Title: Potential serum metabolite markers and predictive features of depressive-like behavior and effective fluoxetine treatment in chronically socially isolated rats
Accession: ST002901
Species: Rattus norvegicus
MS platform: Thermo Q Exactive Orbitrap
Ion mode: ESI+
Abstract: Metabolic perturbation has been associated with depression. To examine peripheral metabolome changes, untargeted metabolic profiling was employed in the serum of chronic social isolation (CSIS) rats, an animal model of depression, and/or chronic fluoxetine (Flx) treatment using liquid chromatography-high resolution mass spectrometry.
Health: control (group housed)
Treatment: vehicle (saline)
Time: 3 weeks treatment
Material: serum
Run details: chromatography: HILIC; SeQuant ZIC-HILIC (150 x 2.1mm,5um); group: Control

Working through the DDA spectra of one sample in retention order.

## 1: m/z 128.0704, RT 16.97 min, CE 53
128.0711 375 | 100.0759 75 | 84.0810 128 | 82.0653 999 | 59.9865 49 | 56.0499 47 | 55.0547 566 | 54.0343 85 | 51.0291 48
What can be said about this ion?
The ion is C6H10NO2+.
Annotated peaks: 54.0343 = C3H4N+ | 55.0547 = C4H7+ | 56.0499 = C3H6N+ | 82.0653 = C5H8N+ | 84.0810 = C5H10N+ | 100.0759 = C5H10NO+ | 128.0711 = C6H10NO2+ (precursor)

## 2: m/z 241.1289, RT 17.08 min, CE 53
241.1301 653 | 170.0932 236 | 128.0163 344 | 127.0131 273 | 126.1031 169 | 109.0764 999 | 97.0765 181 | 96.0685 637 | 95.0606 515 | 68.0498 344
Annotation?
Level 3: C10H16N4O3 | [M+H]+ | Anserine or isomer | Cn1cncc1CC(NC(=O)CCN)C(=O)O. Belongs to Organic acids and derivatives / Peptidomimetics.
Annotated peaks: 68.0498 = C4H6N+ | 95.0606 = C5H7N2+ | 97.0765 = C5H9N2+ | 109.0764 = C6H9N2+ | 126.1031 = C6H12N3+ | 170.0932 = C7H12N3O2+ | 241.1301 = C10H17N4O3+ (precursor)

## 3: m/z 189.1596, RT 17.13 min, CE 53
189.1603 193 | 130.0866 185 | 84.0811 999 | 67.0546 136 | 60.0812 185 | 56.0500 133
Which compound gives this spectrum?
Neutral formula C9H20N2O2 ([M+H]+); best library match Nepsilon,nepsilon,nepsilon-trimethyllysine, SMILES C[N+](C)(C)CCCCC(N)C(=O)[O-]. Stereochemistry is not determined. Class: Organic acids and derivatives / Carboxylic acids and derivatives.
Annotated peaks: 56.0500 = C3H6N+ | 60.0812 = C3H10N+ protonated trimethylamine | 67.0546 = C5H7+ | 84.0811 = C5H10N+ | 130.0866 = C6H12NO2+ | 189.1603 = C9H21N2O2+ (precursor)

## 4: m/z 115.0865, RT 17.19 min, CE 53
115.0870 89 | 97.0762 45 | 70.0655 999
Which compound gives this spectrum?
The ion is C5H11N2O+. Likely class: Carboxylic acids and derivatives.
Annotated peaks: 70.0655 = C4H8N+ | 97.0762 = C5H9N2+ | 115.0870 = C5H11N2O+ (precursor)
Structure candidates, most likely first: 3-aminopiperidin-2-one, NC1CCCNC1=O as [M+H]+, p=31% | Ornithine, NCCCC(N)C(=O)O as [M+H-H2O]+, p=28% | prolinamide, NC(=O)C1CCCN1 as [M+H]+, p=7% | not listed, p=34%

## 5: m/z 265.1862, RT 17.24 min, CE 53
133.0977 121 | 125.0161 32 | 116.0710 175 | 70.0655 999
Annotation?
The ion is C10H25N4O4+. Likely class: Carboxylic acids and derivatives.
Annotated peaks: 70.0655 = C4H8N+ | 116.0710 = C5H10NO2+ | 133.0977 = C5H13N2O2+
Structure candidates for C5H12N2O2 [2M+H]+, most likely first: Ornithine, NCCCC(N)C(=O)O, p=30% | not listed, p=70%

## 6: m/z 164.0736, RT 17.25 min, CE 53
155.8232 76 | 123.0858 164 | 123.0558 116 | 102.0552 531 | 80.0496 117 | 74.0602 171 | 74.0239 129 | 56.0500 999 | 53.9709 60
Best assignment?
[M]+ of C6H14NO2S: S-methylmethionine, C[S+](C)CCC(N)C(=O)O. Likely class: Carboxylic acids and derivatives.
Annotated peaks: 56.0500 = C3H6N+ | 74.0239 = C2H4NO2+ | 74.0602 = C3H8NO+ | 80.0496 = C5H6N+ | 102.0552 = C4H8NO2+
Structure candidates for C6H14NO2S [M]+, most likely first: S-methylmethionine, C[S+](C)CCC(N)C(=O)O, p=92% | not listed, p=8%

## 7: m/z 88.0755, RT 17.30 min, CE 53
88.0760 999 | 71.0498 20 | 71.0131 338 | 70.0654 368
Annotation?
C4H10NO+; most likely C4H9NO as [M+H]+. No structure assigned.
Annotated peaks: 70.0654 = C4H8N+ | 71.0498 = C4H7O+ | 88.0760 = C4H10NO+ (precursor)
Structure candidates for C4H9NO [M+H]+, most likely first: 2-(1-Aziridinyl)ethanol, OCCN1CC1, p=17% | pyrrolidin-3-ol, OC1CCNC1, p=6% | 3-aminobutan-2-one, CC(=O)C(C)N, p=5% | not listed, p=72%

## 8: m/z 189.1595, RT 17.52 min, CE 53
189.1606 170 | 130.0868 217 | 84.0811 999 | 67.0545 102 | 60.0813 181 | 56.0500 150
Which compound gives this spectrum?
C9H20N2O2, seen as [M+H]+. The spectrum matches Nepsilon,nepsilon,nepsilon-trimethyllysine, C(CC[N+](C)(C)C)CC(N)C(=O)[O-] (MSI level 2). Compound class: Organic acids and derivatives > Carboxylic acids and derivatives.
Annotated peaks: 56.0500 = C3H6N+ | 60.0813 = C3H10N+ protonated trimethylamine | 67.0545 = C5H7+ | 84.0811 = C5H10N+ | 130.0868 = C6H12NO2+ | 189.1606 = C9H21N2O2+ (precursor)

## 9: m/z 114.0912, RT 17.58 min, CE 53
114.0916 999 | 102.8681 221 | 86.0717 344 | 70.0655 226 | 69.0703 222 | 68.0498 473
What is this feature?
The ion is C6H12NO+.
Annotated peaks: 68.0498 = C4H6N+ | 69.0703 = C5H9+ | 70.0655 = C4H8N+ | 114.0916 = C6H12NO+ (precursor)
Structure candidates for C6H11NO [M+H]+, most likely first: 2-Acetylpyrrolidine, CC(=O)C1CCCN1, p=12% | 1-[(2S)-pyrrolidin-2-yl]ethenol, C=C(O)C1CCCN1, p=4% | not listed, p=84%

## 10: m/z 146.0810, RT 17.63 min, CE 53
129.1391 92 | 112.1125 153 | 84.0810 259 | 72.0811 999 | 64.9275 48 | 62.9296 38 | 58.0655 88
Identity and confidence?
C6H12NO3+; most likely C6H11NO3 as [M+H]+. No structure assigned. Likely class: Carboxylic acids and derivatives.
Annotated peaks: 58.0655 = C3H8N+ | 72.0811 = C4H10N+ | 84.0810 = C5H10N+

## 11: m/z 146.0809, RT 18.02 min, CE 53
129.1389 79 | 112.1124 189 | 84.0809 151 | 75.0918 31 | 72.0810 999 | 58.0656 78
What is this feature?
C6H12NO3+; most likely C6H11NO3 as [M+H]+. No structure assigned. Likely class: Carboxylic acids and derivatives.
Annotated peaks: 58.0656 = C3H8N+ | 72.0810 = C4H10N+ | 84.0809 = C5H10N+

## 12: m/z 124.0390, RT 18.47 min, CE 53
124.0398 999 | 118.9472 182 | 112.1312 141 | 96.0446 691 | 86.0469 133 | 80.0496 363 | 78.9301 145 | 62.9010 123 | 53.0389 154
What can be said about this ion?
C6H6NO2+; most likely C6H5NO2 as [M+H]+. No structure assigned. Likely class: Pyridines and derivatives.
Annotated peaks: 53.0389 = C4H5+ | 80.0496 = C5H6N+ | 96.0446 = C5H6NO+ | 124.0398 = C6H6NO2+ (precursor)
Structure candidates for C6H5NO2 [M+H]+, most likely first: nicotinic acid, O=C(O)c1cccnc1, p=49% | Isonicotinic acid, O=C(O)c1ccncc1, p=21% | not listed, p=30%

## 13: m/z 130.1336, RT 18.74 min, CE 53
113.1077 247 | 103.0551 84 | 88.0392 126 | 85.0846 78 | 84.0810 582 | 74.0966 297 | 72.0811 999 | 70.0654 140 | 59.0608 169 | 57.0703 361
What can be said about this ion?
C6H16N3+; most likely C6H15N3 as [M+H]+. No structure assigned. Likely class: Organonitrogen compounds.
Annotated peaks: 57.0703 = C4H9+ | 59.0608 = C2H7N2+ | 70.0654 = C4H8N+ | 72.0811 = C4H10N+ | 74.0966 = C4H12N+ | 84.0810 = C5H10N+ | 113.1077 = C6H13N2+
Structure candidates for C6H15N3 [M+H]+, most likely first: N=CCNCCCCN (in silico), p=20% | not listed, p=80%

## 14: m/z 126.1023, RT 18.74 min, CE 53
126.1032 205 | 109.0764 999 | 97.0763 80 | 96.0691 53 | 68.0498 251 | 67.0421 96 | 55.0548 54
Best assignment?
C6H12N3+; most likely C6H11N3 as [M+H]+. No structure assigned. Likely class: Organonitrogen compounds.
Annotated peaks: 55.0548 = C4H7+ | 68.0498 = C4H6N+ | 97.0763 = C5H9N2+ | 109.0764 = C6H9N2+ | 126.1032 = C6H12N3+ (precursor)

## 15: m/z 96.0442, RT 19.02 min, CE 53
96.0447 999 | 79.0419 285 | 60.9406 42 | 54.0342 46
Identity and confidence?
The ion is C5H6NO+. Possibly formed in the source.
Annotated peaks: 54.0342 = C3H4N+ | 79.0419 = C5H5N+• | 96.0447 = C5H6NO+ (precursor)

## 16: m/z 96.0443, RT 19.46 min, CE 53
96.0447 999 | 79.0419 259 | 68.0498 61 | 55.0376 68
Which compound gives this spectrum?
The ion is C5H6NO+. Possibly formed in the source.
Annotated peaks: 68.0498 = C4H6N+ | 79.0419 = C5H5N+• | 96.0447 = C5H6NO+ (precursor)

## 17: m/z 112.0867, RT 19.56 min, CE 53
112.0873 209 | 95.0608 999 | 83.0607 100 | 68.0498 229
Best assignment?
Putatively Histamine (C5H9N3, [M+H]+): c1[nH]cnc1CCN. Class: Organic nitrogen compounds > Organonitrogen compounds.
Annotated peaks: 68.0498 = C4H6N+ | 83.0607 = C4H7N2+ | 95.0608 = C5H7N2+ | 112.0873 = C5H10N3+ (precursor)

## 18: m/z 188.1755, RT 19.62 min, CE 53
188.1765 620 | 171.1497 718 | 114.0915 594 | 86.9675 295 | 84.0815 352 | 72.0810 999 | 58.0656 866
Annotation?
Level 3: C9H21N3O | [M+H]+ | N8-Acetylspermidine or isomer | CC(O)=NCCCCNCCCN. Compound class: Organic acids and derivatives / Carboximidic acids and derivatives.
Annotated peaks: 58.0656 = C3H8N+ | 72.0810 = C4H10N+ | 84.0815 = C5H10N+ | 114.0915 = C6H12NO+ | 171.1497 = C9H19N2O+ | 188.1765 = C9H22N3O+ (precursor)

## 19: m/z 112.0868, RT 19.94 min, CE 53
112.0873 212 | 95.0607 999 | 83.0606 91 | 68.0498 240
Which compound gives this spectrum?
[M+H]+ of C5H9N3: Histamine, NCCc1c[nH]cn1. Likely class: Organonitrogen compounds.
Annotated peaks: 68.0498 = C4H6N+ | 83.0606 = C4H7N2+ | 95.0607 = C5H7N2+ | 112.0873 = C5H10N3+ (precursor)
Structure candidates for C5H9N3 [M+H]+, most likely first: Histamine, NCCc1c[nH]cn1, p=97% | not listed, p=3%

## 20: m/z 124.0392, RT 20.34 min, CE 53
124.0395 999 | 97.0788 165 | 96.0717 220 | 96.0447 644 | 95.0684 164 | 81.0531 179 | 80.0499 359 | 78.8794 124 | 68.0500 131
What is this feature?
C6H6NO2+; most likely C6H5NO2 as [M+H]+. No structure assigned. Likely class: Pyridines and derivatives.
Annotated peaks: 68.0500 = C4H6N+ | 80.0499 = C5H6N+ | 96.0447 = C5H6NO+ | 124.0395 = C6H6NO2+ (precursor)
Structure candidates for C6H5NO2 [M+H]+, most likely first: nicotinic acid, O=C(O)c1cccnc1, p=49% | Isonicotinic acid, O=C(O)c1ccncc1, p=12% | 4H-furo[3,2-b]pyrrol-3-ol, Oc1coc2cc[nH]c12, p=4% | not listed, p=35%

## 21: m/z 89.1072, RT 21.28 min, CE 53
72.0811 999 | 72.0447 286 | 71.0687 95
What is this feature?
[M+H]+ of C4H12N2: Putrescine, NCCCCN. Likely class: Organonitrogen compounds.
Annotated peaks: 72.0811 = C4H10N+
Structure candidates for C4H12N2 [M+H]+, most likely first: Putrescine, NCCCCN, p=91% | not listed, p=9%

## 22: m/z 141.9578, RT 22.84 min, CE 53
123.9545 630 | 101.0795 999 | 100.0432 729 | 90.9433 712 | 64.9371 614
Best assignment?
Unknown.

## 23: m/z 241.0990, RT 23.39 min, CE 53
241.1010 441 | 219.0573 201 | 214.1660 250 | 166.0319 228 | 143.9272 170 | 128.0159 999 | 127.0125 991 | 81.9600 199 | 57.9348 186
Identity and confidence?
Unknown.

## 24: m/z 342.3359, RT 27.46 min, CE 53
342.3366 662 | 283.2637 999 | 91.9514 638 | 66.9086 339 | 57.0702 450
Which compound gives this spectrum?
The ion is C21H44NO2+.
Annotated peaks: 57.0702 = C4H9+ | 283.2637 = C18H35O2+ | 342.3366 = C21H44NO2+ (precursor)
Structure candidates for C21H44NO2 [M]+, most likely first: hexadecanoylcholine, CCCCCCCCCCCCCCCC(=O)OCC[N+](C)(C)C, p=27% | not listed, p=73%

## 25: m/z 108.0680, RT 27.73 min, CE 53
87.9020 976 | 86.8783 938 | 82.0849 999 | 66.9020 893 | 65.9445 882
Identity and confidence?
No annotation.

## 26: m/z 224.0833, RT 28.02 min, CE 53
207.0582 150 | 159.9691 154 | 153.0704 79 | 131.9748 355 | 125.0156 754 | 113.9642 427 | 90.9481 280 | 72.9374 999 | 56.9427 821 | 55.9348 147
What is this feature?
No annotation.

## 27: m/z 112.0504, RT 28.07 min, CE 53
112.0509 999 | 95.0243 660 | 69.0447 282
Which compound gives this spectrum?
C4H6N3O+; most likely C4H5N3O as [M+H]+. No structure assigned.
Annotated peaks: 69.0447 = C3H5N2+ | 95.0243 = C4H3N2O+ | 112.0509 = C4H6N3O+ (precursor)
Structure candidates for C4H5N3O [M+H]+, most likely first: Cytosine, N=c1ccnc(O)[nH]1, p=26% | 4-methanimidoyl-1,3-dihydroimidazol-2-one, N=Cc1c[nH]c(=O)[nH]1, p=3% | not listed, p=71%

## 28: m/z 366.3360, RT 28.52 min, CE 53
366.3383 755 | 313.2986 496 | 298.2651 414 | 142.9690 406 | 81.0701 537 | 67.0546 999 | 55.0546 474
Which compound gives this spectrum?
The ion is C23H44NO2+.
Annotated peaks: 55.0546 = C4H7+ | 67.0546 = C5H7+ | 81.0701 = C6H9+ | 366.3383 = C23H44NO2+ (precursor)

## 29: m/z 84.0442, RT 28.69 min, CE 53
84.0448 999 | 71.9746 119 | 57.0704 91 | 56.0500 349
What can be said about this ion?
The ion is C4H6NO+.
Annotated peaks: 56.0500 = C3H6N+ | 84.0448 = C4H6NO+ (precursor)

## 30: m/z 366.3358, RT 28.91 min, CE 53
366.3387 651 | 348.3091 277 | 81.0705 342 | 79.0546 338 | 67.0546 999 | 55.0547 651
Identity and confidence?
The ion is C23H44NO2+.
Annotated peaks: 55.0547 = C4H7+ | 67.0546 = C5H7+ | 79.0546 = C6H7+ | 81.0705 = C6H9+ | 366.3387 = C23H44NO2+ (precursor)

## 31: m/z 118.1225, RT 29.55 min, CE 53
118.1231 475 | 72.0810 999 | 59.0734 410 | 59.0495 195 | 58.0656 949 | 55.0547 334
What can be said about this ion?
The ion is C6H16NO+. Likely class: Organonitrogen compounds.
Annotated peaks: 55.0547 = C4H7+ | 58.0656 = C3H8N+ | 59.0495 = C3H7O+ | 72.0810 = C4H10N+ | 118.1231 = C6H16NO+ (precursor)
Structure candidates for C6H16NO [M]+, most likely first: 2-methylcholine, CC(O)C[N+](C)(C)C, p=10% | not listed, p=90%

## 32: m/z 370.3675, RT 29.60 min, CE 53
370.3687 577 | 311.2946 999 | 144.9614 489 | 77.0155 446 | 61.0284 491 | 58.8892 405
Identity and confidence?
The ion is C23H48NO2+.
Annotated peaks: 61.0284 = C2H5O2+ | 311.2946 = C20H39O2+ | 370.3687 = C23H48NO2+ (precursor)

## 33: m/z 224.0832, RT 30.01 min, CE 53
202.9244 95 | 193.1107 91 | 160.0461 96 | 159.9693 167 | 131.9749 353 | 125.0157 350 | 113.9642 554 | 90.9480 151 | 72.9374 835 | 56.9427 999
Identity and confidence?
Unknown.

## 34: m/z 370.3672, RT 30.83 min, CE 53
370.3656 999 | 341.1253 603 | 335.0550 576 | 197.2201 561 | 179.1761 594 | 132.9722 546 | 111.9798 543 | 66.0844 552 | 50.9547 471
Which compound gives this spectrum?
Not annotated.

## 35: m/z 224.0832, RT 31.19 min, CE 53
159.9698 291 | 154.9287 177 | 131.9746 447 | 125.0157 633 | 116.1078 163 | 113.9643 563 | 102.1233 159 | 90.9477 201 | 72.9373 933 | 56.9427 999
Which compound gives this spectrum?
Not annotated.

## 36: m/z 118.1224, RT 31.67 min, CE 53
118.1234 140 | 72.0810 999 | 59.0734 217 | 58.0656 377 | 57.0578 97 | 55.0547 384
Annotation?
The ion is C6H16NO+. Likely class: Organonitrogen compounds.
Annotated peaks: 55.0547 = C4H7+ | 58.0656 = C3H8N+ | 72.0810 = C4H10N+ | 118.1234 = C6H16NO+ (precursor)
Structure candidates for C6H16NO [M]+, most likely first: 2-methylcholine, CC(O)C[N+](C)(C)C, p=10% | not listed, p=90%
